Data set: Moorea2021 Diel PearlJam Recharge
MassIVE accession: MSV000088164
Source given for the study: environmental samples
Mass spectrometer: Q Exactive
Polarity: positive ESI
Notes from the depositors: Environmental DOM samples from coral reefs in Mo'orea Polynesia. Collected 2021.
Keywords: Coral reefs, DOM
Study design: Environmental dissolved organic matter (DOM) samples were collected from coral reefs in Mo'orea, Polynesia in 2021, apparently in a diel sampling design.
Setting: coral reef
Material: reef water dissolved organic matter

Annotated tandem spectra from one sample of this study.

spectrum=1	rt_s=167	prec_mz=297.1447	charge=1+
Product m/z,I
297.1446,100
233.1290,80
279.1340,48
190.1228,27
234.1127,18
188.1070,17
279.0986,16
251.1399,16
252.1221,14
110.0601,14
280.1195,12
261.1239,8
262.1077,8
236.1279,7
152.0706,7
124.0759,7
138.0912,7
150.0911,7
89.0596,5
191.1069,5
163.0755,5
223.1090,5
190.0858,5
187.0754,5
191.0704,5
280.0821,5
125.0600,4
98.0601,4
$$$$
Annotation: Composition C14H21N2O5+; not identified further. Confidence 0.99.
Peak assignments: 89.0596 C4H9O2+; 98.0601 C5H8NO+; 110.0601 C6H8NO+; 124.0759 C7H10NO+; 125.0600 C7H9O2+; 138.0912 C8H12NO+; 150.0911 C9H12NO+; 152.0706 C8H10NO2+; 163.0755 C10H11O2+; 187.0754 C12H11O2+; 188.1070 C12H14NO+; 190.0858 C11H12NO2+; 190.1228 C12H16NO+; 191.0704 C11H11O3+; 191.1069 C12H15O2+; 233.1290 C13H17N2O2+ loss of CH2O2 + H2O; 234.1127 C13H16NO3+ loss of CH5NO2; 236.1279 C13H18NO3+ loss of CH3NO2; 251.1399 C13H19N2O3+ loss of CH2O2; 261.1239 C14H17N2O3+ loss of 2 H2O; 262.1077 C14H16NO4+ loss of H2O + NH3; 279.1340 C14H19N2O4+ loss of H2O; 297.1446 C14H21N2O5+ (precursor)

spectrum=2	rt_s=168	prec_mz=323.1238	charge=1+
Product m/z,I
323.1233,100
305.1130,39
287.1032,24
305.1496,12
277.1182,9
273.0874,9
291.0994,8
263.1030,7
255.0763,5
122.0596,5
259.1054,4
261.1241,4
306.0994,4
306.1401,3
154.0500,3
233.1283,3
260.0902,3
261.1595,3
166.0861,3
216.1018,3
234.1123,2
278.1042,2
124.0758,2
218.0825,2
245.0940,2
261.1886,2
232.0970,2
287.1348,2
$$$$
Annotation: Composition C15H19N2O6+; not identified further. Confidence 0.99.
Peak assignments: 122.0596 C7H8NO+; 124.0758 C7H10NO+; 154.0500 C7H8NO3+; 166.0861 C9H12NO2+; 216.1018 C13H14NO2+; 232.0970 C13H14NO3+ loss of C2H5NO3; 233.1283 C13H17N2O2+ loss of C2H2O4; 234.1123 C13H16NO3+ loss of C2H3NO3; 255.0763 C14H11N2O3+ loss of CH8O3; 259.1054 C11H17NO6+•; 261.1241 C14H17N2O3+ loss of CH2O3; 263.1030 C13H15N2O4+ loss of C2H4O2; 273.0874 C14H13N2O4+ loss of CH6O2; 277.1182 C14H17N2O4+ loss of CH2O2; 287.1032 C15H15N2O4+ loss of 2 H2O; 305.1130 C15H17N2O5+ loss of H2O; 323.1233 C15H19N2O6+ (precursor)

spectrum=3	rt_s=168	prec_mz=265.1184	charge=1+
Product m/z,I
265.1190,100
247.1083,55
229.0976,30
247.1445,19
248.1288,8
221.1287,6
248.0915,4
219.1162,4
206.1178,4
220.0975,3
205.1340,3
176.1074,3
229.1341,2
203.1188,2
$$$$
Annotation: Composition C13H17N2O4+; not identified further. Confidence 0.99.
Peak assignments: 176.1074 C11H14NO+ loss of C2H3NO3; 203.1188 C12H15N2O+ loss of CH2O3; 206.1178 C12H16NO2+ loss of CHNO2; 220.0975 C12H14NO3+ loss of CH3NO; 221.1287 C12H17N2O2+ loss of CO2; 229.0976 C13H13N2O2+ loss of 2 H2O; 247.1083 C13H15N2O3+ loss of H2O; 248.0915 C13H14NO4+ loss of NH3; 265.1190 C13H17N2O4+ (precursor)

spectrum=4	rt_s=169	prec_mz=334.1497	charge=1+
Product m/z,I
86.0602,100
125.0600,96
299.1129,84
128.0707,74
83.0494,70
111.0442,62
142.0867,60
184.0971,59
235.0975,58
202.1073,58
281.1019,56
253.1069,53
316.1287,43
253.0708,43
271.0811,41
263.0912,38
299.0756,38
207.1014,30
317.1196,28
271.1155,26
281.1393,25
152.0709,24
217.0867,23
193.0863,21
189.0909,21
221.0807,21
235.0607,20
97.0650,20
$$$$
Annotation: Composition C14H24NO8+; not identified further. Confidence 0.91.
Peak assignments: 83.0494 C5H7O+; 97.0650 C6H9O+; 111.0442 C6H7O2+; 125.0600 C7H9O2+; 152.0709 C8H10NO2+; 184.0971 C9H14NO3+; 189.0909 C12H13O2+; 193.0863 C11H13O3+; 202.1073 C9H16NO4+; 207.1014 C12H15O3+; 217.0867 C13H13O3+; 221.0807 C12H13O4+; 235.0607 C12H11O5+ loss of C2H13NO3; 235.0975 C13H15O4+ loss of CH9NO4; 253.0708 C12H13O6+ loss of C2H11NO2; 253.1069 C13H17O5+ loss of CH7NO3; 263.0912 C14H15O5+ loss of H9NO3; 271.0811 C12H15O7+ loss of C2H9NO; 281.1019 C14H17O6+ loss of 2 H2O + NH3; 299.1129 C14H19O7+ loss of H2O + NH3

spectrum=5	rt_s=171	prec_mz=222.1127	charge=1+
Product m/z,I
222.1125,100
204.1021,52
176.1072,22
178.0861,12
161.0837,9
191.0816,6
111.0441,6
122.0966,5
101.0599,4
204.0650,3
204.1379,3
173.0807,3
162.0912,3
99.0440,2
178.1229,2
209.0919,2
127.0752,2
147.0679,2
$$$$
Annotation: Composition C12H16NO3+; not identified further. Confidence 1.00.
Peak assignments: 99.0440 C5H7O2+; 101.0599 C5H9O2+; 111.0441 C6H7O2+; 122.0966 C8H12N+; 127.0752 C7H11O2+ loss of C5H5NO; 161.0837 C10H11NO+•; 162.0912 C10H12NO+ loss of C2H4O2; 176.1072 C11H14NO+ loss of CH2O2; 178.0861 C10H12NO2+ loss of C2H4O; 178.1229 C11H16NO+ loss of CO2; 204.1021 C12H14NO2+ loss of H2O; 222.1125 C12H16NO3+ (precursor)

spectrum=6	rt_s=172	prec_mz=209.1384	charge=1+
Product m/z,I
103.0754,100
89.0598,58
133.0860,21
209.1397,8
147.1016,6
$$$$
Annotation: Composition C9H21O5+; not identified further. Likely class: Organooxygen compounds. Confidence 1.00.
Peak assignments: 89.0598 C4H9O2+; 103.0754 C5H11O2+; 133.0860 C6H13O3+ loss of C3H8O2; 147.1016 C7H15O3+ loss of C2H6O2; 209.1397 C9H21O5+ (precursor)

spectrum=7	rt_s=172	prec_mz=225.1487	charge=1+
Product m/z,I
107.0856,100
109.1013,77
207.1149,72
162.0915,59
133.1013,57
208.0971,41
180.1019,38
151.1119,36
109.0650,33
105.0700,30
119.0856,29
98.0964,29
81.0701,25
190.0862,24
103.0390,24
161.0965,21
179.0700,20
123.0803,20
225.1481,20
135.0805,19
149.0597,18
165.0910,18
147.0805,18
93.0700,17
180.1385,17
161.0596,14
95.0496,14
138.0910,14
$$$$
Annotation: Composition C13H21O3+; not identified further. Confidence 1.00.
Chance of each structure for C13H20O3 [M+H]+: 25% Methyl jasmonate, CCC=CCC1C(=O)CCC1CC(=O)OC; 18% CCOC(=O)C1OC1C1CCC(C)=CC1C; 5% CCOC(=O)C1OC12C=C(C)CC(C)(C)C2; 5% CCOC(=O)C1C(C)=CC(=O)CC1C(C)C; 4% ethyl 1-acetyl-4,6-dimethylcyclohex-3-ene-1-carboxylate, CCOC(=O)C1(C(C)=O)CC=C(C)CC1C; 43% none of these
Peak assignments: 81.0701 C6H9+; 93.0700 C7H9+; 95.0496 C6H7O+; 103.0390 C4H7O3+; 105.0700 C8H9+; 107.0856 C8H11+; 109.0650 C7H9O+; 109.1013 C8H13+; 119.0856 C9H11+; 123.0803 C8H11O+; 133.1013 C10H13+ loss of C3H8O3; 135.0805 C9H11O+ loss of C4H10O2; 147.0805 C10H11O+ loss of C3H10O2; 151.1119 C10H15O+ loss of C3H6O2; 161.0965 C11H13O+ loss of C2H8O2; 165.0910 C10H13O2+ loss of C3H8O; 225.1481 C13H21O3+ (precursor)

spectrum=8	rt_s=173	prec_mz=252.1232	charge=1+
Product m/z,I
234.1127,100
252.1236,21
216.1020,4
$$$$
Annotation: Likely formula C13H17NO4 ([M+H]+, ion C13H18NO4+). Confidence 0.96.
Peak assignments: 216.1020 C13H14NO2+ loss of 2 H2O; 234.1127 C13H16NO3+ loss of H2O; 252.1236 C13H18NO4+ (precursor)

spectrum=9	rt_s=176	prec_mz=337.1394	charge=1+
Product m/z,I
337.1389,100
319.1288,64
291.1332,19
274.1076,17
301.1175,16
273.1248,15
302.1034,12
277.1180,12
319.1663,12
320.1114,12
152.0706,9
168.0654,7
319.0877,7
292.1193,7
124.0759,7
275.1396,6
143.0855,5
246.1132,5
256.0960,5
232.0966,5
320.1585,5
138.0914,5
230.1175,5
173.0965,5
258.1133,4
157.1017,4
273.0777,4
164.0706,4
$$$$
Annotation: Composition C16H21N2O6+; not identified further. Confidence 0.99.
Peak assignments: 124.0759 C7H10NO+; 138.0914 C8H12NO+; 143.0855 C11H11+; 152.0706 C8H10NO2+; 157.1017 C12H13+; 164.0706 C9H10NO2+; 168.0654 C8H10NO3+; 173.0965 C12H13O+; 230.1175 C14H16NO2+; 232.0966 C13H14NO3+; 246.1132 C14H16NO3+ loss of C2H5NO3; 258.1133 C15H16NO3+ loss of CH5NO3; 274.1076 C15H16NO4+ loss of CH5NO2; 275.1396 C15H19N2O3+ loss of CH2O3; 277.1180 C14H17N2O4+ loss of C2H4O2; 302.1034 C16H16NO5+ loss of H2O + NH3; 319.1288 C16H19N2O5+ loss of H2O; 337.1389 C16H21N2O6+ (precursor)

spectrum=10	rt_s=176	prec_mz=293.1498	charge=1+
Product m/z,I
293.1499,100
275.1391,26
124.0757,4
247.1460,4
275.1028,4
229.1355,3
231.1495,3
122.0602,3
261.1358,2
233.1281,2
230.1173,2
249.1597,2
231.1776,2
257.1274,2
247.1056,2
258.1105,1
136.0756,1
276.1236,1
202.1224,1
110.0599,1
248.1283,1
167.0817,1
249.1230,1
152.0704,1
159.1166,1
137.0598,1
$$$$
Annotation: Composition C15H21N2O4+; not identified further. Confidence 0.99.
Peak assignments: 110.0599 C6H8NO+; 122.0602 C7H8NO+; 124.0757 C7H10NO+; 136.0756 C8H10NO+; 137.0598 C8H9O2+; 152.0704 C8H10NO2+; 159.1166 C12H15+; 167.0817 C8H11N2O2+; 202.1224 C13H16NO+ loss of C2H5NO3; 230.1173 C14H16NO2+ loss of CH5NO2; 231.1495 C14H19N2O+ loss of CH2O3; 233.1281 C13H17N2O2+ loss of C2H4O2; 248.1283 C14H18NO3+ loss of CH3NO; 249.1230 C13H17N2O3+ loss of C2H4O; 249.1597 C14H21N2O2+ loss of CO2; 275.1391 C15H19N2O3+ loss of H2O; 276.1236 C15H18NO4+ loss of NH3; 293.1499 C15H21N2O4+ (precursor)

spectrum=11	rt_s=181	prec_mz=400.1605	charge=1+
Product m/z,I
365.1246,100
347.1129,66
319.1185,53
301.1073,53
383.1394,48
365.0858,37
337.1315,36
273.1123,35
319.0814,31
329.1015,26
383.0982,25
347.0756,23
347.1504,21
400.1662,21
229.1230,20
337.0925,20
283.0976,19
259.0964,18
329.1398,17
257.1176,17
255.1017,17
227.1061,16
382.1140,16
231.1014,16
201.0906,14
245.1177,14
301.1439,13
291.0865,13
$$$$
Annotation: Likely formula C18H22O9 ([M+NH4]+, ion C18H26NO9+). Confidence 0.98.
Peak assignments: 201.0906 C13H13O2+; 227.1061 C15H15O2+; 229.1230 C15H17O2+; 231.1014 C14H15O3+; 245.1177 C15H17O3+; 255.1017 C16H15O3+; 257.1176 C16H17O3+; 259.0964 C15H15O4+; 273.1123 C16H17O4+; 283.0976 C17H15O4+; 291.0865 C15H15O6+; 301.1073 C17H17O5+ loss of CH9NO4; 319.0814 C16H15O7+ loss of C2H11NO2; 319.1185 C17H19O6+ loss of CH7NO3; 329.1015 C18H17O6+ loss of H9NO3; 337.0925 C16H17O8+ loss of C2H9NO; 347.1129 C18H19O7+ loss of 2 H2O + NH3; 365.1246 C18H21O8+ loss of H2O + NH3

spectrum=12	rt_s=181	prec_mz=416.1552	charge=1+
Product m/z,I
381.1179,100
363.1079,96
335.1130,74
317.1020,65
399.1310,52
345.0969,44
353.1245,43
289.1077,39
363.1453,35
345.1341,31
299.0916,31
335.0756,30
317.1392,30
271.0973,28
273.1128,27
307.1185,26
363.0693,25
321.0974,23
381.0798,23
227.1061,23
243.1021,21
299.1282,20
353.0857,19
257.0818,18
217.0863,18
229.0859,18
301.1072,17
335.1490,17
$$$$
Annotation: Likely formula C18H22O10 ([M+NH4]+, ion C18H26NO10+). Confidence 0.97.
Peak assignments: 217.0863 C13H13O3+; 227.1061 C15H15O2+; 243.1021 C15H15O3+; 257.0818 C15H13O4+; 271.0973 C16H15O4+; 273.1128 C16H17O4+; 289.1077 C16H17O5+; 299.0916 C17H15O5+; 301.1072 C17H17O5+; 307.1185 C16H19O6+; 317.1020 C17H17O6+ loss of CH9NO4; 321.0974 C16H17O7+ loss of C2H9NO3; 335.0756 C16H15O8+ loss of C2H11NO2; 335.1130 C17H19O7+ loss of CH7NO3; 345.0969 C18H17O7+ loss of H9NO3; 353.1245 C17H21O8+ loss of CH5NO2; 363.1079 C18H19O8+ loss of 2 H2O + NH3; 381.1179 C18H21O9+ loss of H2O + NH3
